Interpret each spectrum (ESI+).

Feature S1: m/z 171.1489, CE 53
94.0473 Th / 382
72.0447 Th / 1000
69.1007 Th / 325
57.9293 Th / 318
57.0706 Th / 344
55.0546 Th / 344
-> Composition C9H19N2O+; not identified further. Retention time: 1887 s.
Fragment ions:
- 72.0447 C3H6NO+ loss of C6H13N
- 57.0706 C4H9+ loss of C5H10N2O
- 55.0546 C4H7+ loss of C5H12N2O
Chance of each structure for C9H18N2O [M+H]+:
- 3-Cyclohexyl-1,1-dimethylurea, CN(C)C(=O)NC1CCCCC1: 17%
- other: 83%

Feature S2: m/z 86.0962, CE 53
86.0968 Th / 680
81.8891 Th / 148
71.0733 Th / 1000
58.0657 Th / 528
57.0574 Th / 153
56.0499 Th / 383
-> Composition C5H12N+; not identified further. Retention time: 1890 s.
Fragment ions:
- 86.0968 C5H12N+ precursor
- 58.0657 C3H8N+ loss of C2H4
- 56.0499 C3H6N+ loss of C2H6

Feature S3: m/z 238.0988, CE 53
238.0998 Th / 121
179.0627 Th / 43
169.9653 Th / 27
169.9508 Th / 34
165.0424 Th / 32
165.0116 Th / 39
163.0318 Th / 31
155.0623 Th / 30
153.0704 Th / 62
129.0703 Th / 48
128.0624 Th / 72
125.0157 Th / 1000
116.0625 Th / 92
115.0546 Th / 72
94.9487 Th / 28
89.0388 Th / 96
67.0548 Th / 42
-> Composition C13H17ClNO+; not identified further. Retention time: 1893 s.
Fragment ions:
- 238.0998 C13H17ClNO+ precursor
- 179.0627 C11H12Cl+ loss of C2H5NO
- 129.0703 C10H9+ loss of C3H8ClNO
- 125.0157 C7H6Cl+ loss of C6H11NO
- 115.0546 C9H7+ loss of C4H10ClNO
- 89.0388 C7H5+ loss of C6H12ClNO
- 67.0548 C5H7+ loss of C8H10ClNO

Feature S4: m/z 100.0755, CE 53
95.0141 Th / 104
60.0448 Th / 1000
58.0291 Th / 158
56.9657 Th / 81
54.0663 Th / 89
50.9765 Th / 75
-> Composition C5H10NO+; not identified further. Retention time: 1894 s.
Fragment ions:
- 60.0448 C2H6NO+ loss of C3H4
- 58.0291 C2H4NO+ loss of C3H6
Chance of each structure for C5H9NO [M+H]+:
- alpha-Valerolactam, CCCC1NC1=O: 11%
- other: 89%

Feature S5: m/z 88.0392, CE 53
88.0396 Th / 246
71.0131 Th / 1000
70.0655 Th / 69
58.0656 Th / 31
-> Composition C3H6NO2+; not identified further. Retention time: 1897 s.
Fragment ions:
- 88.0396 C3H6NO2+ precursor
- 71.0131 C3H3O2+ loss of NH3

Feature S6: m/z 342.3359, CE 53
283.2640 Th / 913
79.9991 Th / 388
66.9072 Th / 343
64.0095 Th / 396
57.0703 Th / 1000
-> Composition C21H44NO2+; not identified further. Retention time: 1900 s.
Fragment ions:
- 283.2640 C18H35O2+ loss of C3H9N
- 57.0703 C4H9+
Chance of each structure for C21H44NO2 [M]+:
- hexadecanoylcholine, CCCCCCCCCCCCCCCC(=O)OCC[N+](C)(C)C: 24%
- other: 76%

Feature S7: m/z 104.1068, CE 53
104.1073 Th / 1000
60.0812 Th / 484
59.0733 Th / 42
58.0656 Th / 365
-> Choline, C[N+](C)(C)CCO; C5H14NO, [M]+. No standard was run. Class: Organonitrogen compounds. Retention time: 1907 s.
Fragment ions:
- 104.1073 C5H14NO+ precursor
- 60.0812 C3H10N+ protonated trimethylamine
- 58.0656 C3H8N+ dimethyliminium
Chance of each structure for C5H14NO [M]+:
- Choline, C[N+](C)(C)CCO: 92%
- other: 8%

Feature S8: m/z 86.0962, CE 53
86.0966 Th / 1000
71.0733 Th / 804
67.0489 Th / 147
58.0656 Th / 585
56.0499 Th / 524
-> Composition C5H12N+; not identified further. Retention time: 1911 s.
Fragment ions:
- 86.0966 C5H12N+ precursor
- 58.0656 C3H8N+ loss of C2H4
- 56.0499 C3H6N+ loss of C2H6

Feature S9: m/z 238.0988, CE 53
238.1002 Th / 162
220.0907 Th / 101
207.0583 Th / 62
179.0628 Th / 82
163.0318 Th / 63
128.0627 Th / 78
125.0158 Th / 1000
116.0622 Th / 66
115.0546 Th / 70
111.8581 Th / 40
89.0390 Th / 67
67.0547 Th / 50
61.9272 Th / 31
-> C13H16ClNO, [M+H]+: Ketamine or an isomer (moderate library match). CNC1(c2ccccc2Cl)CCCCC1=O. Retention time: 1914 s.
Fragment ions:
- 238.1002 C13H17ClNO+ precursor
- 207.0583 C12H12ClO+ loss of CH5N
- 179.0628 C11H12Cl+ loss of C2H5NO
- 163.0318 C10H8Cl+ loss of C3H9NO
- 125.0158 C7H6Cl+ loss of C6H11NO
- 115.0546 C9H7+ loss of C4H10ClNO
- 67.0547 C5H7+ loss of C8H10ClNO

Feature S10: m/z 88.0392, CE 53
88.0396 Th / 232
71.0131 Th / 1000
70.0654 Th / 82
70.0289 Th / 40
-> Composition C3H6NO2+; not identified further. Retention time: 1918 s.
Fragment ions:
- 88.0396 C3H6NO2+ precursor
- 71.0131 C3H3O2+ loss of NH3

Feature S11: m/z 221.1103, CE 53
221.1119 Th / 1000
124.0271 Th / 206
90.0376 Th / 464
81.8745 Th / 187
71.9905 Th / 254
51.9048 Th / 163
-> Xylazine, Cc1cccc(C)c1NC1=NCCCS1; C12H16N2S, [M+H]+. No standard was run. Retention time: 1918 s.
Fragment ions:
- 221.1119 C12H17N2S+ precursor
- 90.0376 C3H8NS+ loss of C9H9N
- 71.9905 C2H2NS+ loss of C10H15N
Chance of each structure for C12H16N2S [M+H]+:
- Xylazine, Cc1cccc(C)c1NC1=NCCCS1: 94%
- other: 6%

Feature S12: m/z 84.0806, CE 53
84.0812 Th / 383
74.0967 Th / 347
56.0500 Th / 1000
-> Composition C5H10N+; not identified further. Retention time: 1922 s.
Fragment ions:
- 84.0812 C5H10N+ precursor
- 56.0500 C3H6N+ loss of C2H4
Chance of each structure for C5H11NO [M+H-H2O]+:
- N-Butylformamide, CCCCNC=O: 17%
- Diethylformamide, CCN(C=O)CC: 3%
- other: 80%

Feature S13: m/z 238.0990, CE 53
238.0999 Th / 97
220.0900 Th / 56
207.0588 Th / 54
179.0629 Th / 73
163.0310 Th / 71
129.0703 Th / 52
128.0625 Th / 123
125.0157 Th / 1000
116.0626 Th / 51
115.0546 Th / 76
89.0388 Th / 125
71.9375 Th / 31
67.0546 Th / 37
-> Formula C13H16ClNO, ion [M+H]+. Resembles Ketamine (CNC1(c2ccccc2Cl)CCCCC1=O) but not peak for peak; possibly an isomer. Retention time: 1936 s.
Fragment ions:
- 238.0999 C13H17ClNO+ precursor
- 163.0310 C10H8Cl+ loss of C3H9NO
- 129.0703 C10H9+ loss of C3H8ClNO
- 128.0625 C10H8+•
- 125.0157 C7H6Cl+ loss of C6H11NO
- 115.0546 C9H7+ loss of C4H10ClNO
- 89.0388 C7H5+ loss of C6H12ClNO
- 67.0546 C5H7+ loss of C8H10ClNO

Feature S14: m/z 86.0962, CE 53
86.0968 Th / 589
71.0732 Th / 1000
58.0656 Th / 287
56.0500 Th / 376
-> Composition C5H12N+; not identified further. Retention time: 1936 s.
Fragment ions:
- 86.0968 C5H12N+ precursor
- 58.0656 C3H8N+ loss of C2H4
- 56.0500 C3H6N+ loss of C2H6

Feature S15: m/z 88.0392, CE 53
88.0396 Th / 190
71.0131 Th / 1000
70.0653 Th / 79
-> Composition C3H6NO2+; not identified further. Retention time: 1939 s.
Fragment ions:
- 88.0396 C3H6NO2+ precursor
- 71.0131 C3H3O2+ loss of NH3

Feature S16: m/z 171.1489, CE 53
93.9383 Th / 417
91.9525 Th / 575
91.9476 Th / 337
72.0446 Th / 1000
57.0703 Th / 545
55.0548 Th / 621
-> C9H19N2O+; most likely C9H18N2O as [M+H]+. No structure assigned. Retention time: 1940 s.
Fragment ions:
- 72.0446 C3H6NO+ loss of C6H13N
- 57.0703 C4H9+ loss of C5H10N2O
- 55.0548 C4H7+ loss of C5H12N2O

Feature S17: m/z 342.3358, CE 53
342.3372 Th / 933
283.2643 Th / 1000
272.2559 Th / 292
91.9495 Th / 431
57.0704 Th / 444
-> Composition C21H44NO2+; not identified further. Retention time: 1943 s.
Fragment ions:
- 342.3372 C21H44NO2+ precursor
- 283.2643 C18H35O2+ loss of C3H9N
- 57.0704 C4H9+

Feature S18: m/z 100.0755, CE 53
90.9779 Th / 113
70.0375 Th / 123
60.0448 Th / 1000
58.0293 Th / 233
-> Composition C5H10NO+; not identified further. Retention time: 1943 s.
Fragment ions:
- 60.0448 C2H6NO+ loss of C3H4
- 58.0293 C2H4NO+ loss of C3H6

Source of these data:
Sample origin: Rattus norvegicus
Mass spectrometer: Thermo Q Exactive Orbitrap
Treatment: fluoxetine
Health: control (group housed)
Dose: 15 mg/kg/day
Material: serum
Time: 3 weeks treatment
Run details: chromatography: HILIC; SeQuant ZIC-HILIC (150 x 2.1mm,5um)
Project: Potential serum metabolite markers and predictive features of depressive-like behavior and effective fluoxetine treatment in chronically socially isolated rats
